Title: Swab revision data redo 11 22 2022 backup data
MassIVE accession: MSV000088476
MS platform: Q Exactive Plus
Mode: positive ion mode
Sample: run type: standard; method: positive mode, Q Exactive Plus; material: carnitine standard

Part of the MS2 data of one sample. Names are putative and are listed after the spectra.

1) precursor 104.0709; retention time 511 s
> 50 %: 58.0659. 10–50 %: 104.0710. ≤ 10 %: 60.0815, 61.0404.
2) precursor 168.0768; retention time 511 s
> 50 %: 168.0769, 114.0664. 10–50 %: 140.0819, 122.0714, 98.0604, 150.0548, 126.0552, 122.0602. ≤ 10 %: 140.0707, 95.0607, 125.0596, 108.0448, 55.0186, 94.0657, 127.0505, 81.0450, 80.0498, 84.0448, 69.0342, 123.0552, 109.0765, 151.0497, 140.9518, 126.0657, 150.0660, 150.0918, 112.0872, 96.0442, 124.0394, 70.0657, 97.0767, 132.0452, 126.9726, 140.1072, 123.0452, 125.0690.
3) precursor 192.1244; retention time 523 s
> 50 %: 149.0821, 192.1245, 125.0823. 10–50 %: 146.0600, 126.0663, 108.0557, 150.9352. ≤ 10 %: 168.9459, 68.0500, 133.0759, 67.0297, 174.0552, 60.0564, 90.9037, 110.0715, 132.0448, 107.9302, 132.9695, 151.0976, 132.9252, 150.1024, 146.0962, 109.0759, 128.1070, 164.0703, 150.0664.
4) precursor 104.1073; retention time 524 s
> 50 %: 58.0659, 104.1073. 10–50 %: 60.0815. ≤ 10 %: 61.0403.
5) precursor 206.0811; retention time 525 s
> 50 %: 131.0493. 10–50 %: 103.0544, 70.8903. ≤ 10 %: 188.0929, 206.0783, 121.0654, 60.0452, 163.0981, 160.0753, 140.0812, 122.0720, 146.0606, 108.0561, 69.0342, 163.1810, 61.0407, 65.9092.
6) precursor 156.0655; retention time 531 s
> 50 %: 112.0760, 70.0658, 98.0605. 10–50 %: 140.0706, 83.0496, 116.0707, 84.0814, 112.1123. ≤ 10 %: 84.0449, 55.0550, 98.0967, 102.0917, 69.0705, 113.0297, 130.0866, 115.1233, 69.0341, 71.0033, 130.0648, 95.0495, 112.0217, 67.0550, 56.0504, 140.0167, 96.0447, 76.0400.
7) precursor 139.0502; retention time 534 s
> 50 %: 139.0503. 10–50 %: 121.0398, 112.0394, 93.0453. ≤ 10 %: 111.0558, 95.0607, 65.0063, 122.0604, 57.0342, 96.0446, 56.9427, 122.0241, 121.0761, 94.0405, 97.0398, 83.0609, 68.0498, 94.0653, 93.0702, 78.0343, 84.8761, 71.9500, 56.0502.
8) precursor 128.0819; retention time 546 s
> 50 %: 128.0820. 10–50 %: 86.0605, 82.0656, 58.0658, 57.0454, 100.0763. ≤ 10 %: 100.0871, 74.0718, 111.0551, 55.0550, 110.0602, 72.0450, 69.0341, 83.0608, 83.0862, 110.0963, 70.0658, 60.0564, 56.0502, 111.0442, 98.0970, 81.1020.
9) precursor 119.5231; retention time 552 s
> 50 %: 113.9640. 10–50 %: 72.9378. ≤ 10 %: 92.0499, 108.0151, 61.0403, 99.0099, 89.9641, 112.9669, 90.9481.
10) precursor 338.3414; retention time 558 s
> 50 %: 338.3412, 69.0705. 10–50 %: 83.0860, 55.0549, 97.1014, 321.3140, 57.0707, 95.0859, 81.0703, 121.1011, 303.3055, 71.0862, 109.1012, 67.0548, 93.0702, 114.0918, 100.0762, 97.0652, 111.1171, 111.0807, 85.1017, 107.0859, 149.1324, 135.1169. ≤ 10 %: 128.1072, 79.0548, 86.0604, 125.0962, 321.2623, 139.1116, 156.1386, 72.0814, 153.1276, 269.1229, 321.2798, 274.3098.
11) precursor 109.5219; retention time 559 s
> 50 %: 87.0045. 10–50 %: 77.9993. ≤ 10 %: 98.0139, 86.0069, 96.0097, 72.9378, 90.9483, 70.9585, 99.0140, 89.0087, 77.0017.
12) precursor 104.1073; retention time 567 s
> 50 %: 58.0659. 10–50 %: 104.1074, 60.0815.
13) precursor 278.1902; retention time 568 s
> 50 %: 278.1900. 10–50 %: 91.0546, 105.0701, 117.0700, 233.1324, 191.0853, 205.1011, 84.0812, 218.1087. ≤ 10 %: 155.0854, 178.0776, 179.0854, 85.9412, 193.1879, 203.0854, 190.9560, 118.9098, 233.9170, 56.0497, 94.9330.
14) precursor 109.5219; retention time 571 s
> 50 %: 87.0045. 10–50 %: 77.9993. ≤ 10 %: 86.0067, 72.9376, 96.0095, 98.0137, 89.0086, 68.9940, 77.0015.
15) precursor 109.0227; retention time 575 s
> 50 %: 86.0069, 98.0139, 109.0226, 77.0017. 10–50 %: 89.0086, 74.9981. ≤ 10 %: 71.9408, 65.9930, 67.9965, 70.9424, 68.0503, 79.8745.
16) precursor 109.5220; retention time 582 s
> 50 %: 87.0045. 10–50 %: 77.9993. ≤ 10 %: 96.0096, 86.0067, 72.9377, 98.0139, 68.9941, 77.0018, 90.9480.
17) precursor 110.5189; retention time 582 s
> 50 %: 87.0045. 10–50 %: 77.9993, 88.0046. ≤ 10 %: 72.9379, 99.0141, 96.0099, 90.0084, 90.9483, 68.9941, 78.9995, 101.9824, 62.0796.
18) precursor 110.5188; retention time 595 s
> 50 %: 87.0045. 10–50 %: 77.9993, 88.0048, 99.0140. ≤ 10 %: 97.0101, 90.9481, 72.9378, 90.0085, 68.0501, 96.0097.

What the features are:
1 (104.0709): C4H10NO2+; most likely C4H9NO2 as [M+H]+. No structure assigned.
Possible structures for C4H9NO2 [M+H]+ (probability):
3-amino-1-hydroxybutan-2-one, CC(N)C(=O)CO: 0.28
2-(dimethylamino)-2-hydroxyacetaldehyde, CN(C)C(O)C=O: 0.10
Dimethylglycine, CN(C)CC(=O)O: 0.10
other: 0.52
Fragment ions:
58.0659 = C3H8N+
60.0815 = C3H10N+
104.0710 = precursor
2 (168.0768): Ion formula C7H10N3O2+; adduct and structure open.
Fragment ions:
55.0186 = C3H3O+
69.0342 = C4H5O+
70.0657 = C4H8N+
80.0498 = C5H6N+
81.0450 = C4H5N2+
84.0448 = C4H6NO+
94.0657 = C6H8N+
95.0607 = C5H7N2+
96.0442 = C5H6NO+
97.0767 = C5H9N2+
98.0604 = C5H8NO+
108.0448 = C6H6NO+
109.0765 = C6H9N2+
112.0872 = C5H10N3+
114.0664 = C4H8N3O+
122.0714 = C6H8N3+
123.0552 = C6H7N2O+
124.0394 = C6H6NO2+
126.0552 = C6H8NO2+
126.0657 = C5H8N3O+
127.0505 = C5H7N2O2+
140.0819 = C6H10N3O+
150.0660 = C7H8N3O+
151.0497 = C7H7N2O2+
168.0769 = precursor
3 (192.1244): Ion formula C9H14N5+; adduct and structure open.
Fragment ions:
67.0297 = C3H3N2+
68.0500 = C4H6N+
108.0557 = C5H6N3+
125.0823 = C5H9N4+
133.0759 = C8H9N2+
149.0821 = C7H9N4+
192.1245 = precursor
4 (104.1073): Ion formula C5H14NO+; adduct and structure open. Class: Organonitrogen compounds.
Fragment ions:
58.0659 = C3H8N+
60.0815 = C3H10N+
104.1073 = precursor
5 (206.0811): Ion formula C11H12NO3+; adduct and structure open.
Fragment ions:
60.0452 = C2H6NO+
103.0544 = C8H7+
121.0654 = C8H9O+
131.0493 = C9H7O+
146.0606 = C9H8NO+
160.0753 = C10H10NO+
6 (156.0655): Ion formula C7H10NO3+; adduct and structure open.
Fragment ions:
55.0550 = C4H7+
69.0705 = C5H9+
70.0658 = C4H8N+
83.0496 = C5H7O+
84.0449 = C4H6NO+
84.0814 = C5H10N+
98.0605 = C5H8NO+
112.0760 = C6H10NO+
7 (139.0502): C6H7N2O2+; most likely C6H6N2O2 as [M+H]+. No structure assigned.
Possible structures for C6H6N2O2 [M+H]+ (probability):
2-aminonicotinic acid, Nc1ncccc1C(=O)O: 0.15
6-aminonicotinic acid, Nc1ccc(C(=O)O)cn1: 0.04
other: 0.81
Fragment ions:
56.0502 = C3H6N+
57.0342 = C3H5O+
68.0498 = C4H6N+
78.0343 = C5H4N+
83.0609 = C4H7N2+
93.0453 = C5H5N2+
95.0607 = C5H7N2+
96.0446 = C5H6NO+
97.0398 = C4H5N2O+
111.0558 = C5H7N2O+
112.0394 = C5H6NO2+
121.0398 = C6H5N2O+
122.0241 = C6H4NO2+
139.0503 = precursor
8 (128.0819): Ion formula C5H10N3O+; adduct and structure open.
Fragment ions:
55.0550 = C4H7+
56.0502 = C3H6N+
57.0454 = C2H5N2+
58.0658 = C3H8N+
69.0341 = C4H5O+
70.0658 = C4H8N+
72.0450 = C3H6NO+
83.0608 = C4H7N2+
86.0605 = C4H8NO+
100.0871 = C4H10N3+
111.0551 = C5H7N2O+
128.0820 = precursor
9 (119.5231): No confident match or formula.
10 (338.3414): [M+H]+ of FA 22:1 amide, C22H43NO; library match, given at the level the spectrum supports. Double-bond position and branching are not determined. Class: fatty acid amide.
Fragment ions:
55.0549 = C4H7+
57.0707 = C4H9+
67.0548 = C5H7+
69.0705 = C5H9+
71.0862 = C5H11+
79.0548 = C6H7+
81.0703 = C6H9+
83.0860 = C6H11+
85.1017 = C6H13+
86.0604 = C4H8NO+
93.0702 = C7H9+
95.0859 = C7H11+
97.0652 = C6H9O+
97.1014 = C7H13+
100.0762 = C5H10NO+
107.0859 = C8H11+
109.1012 = C8H13+
111.0807 = C7H11O+
111.1171 = C8H15+
114.0918 = C6H12NO+
121.1011 = C9H13+
125.0962 = C8H13O+
128.1072 = C7H14NO+
135.1169 = C10H15+
139.1116 = C9H15O+
149.1324 = C11H17+
156.1386 = C9H18NO+
303.3055 = C22H39+
321.3140 = C22H41O+
338.3412 = precursor
11 (109.5219): No confident match or formula.
12 (104.1073): Ion formula C5H14NO+; adduct and structure open. Class: Organonitrogen compounds.
Fragment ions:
58.0659 = C3H8N+
60.0815 = C3H10N+
104.1074 = precursor
13 (278.1902): Ion formula C20H24N+; adduct and structure open. Class: Dibenzocycloheptenes.
Fragment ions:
56.0497 = C3H6N+
84.0812 = C5H10N+
91.0546 = C7H7+
105.0701 = C8H9+
117.0700 = C9H9+
155.0854 = C12H11+
178.0776 = C14H10+•
179.0854 = C14H11+
191.0853 = C15H11+
205.1011 = C16H13+
218.1087 = C17H14+•
233.1324 = C18H17+
278.1900 = precursor
14 (109.5219): No annotation.
15 (109.0227): Not annotated.
16 (109.5220): Unassigned.
17 (110.5189): Not annotated.
18 (110.5188): No confident match or formula.
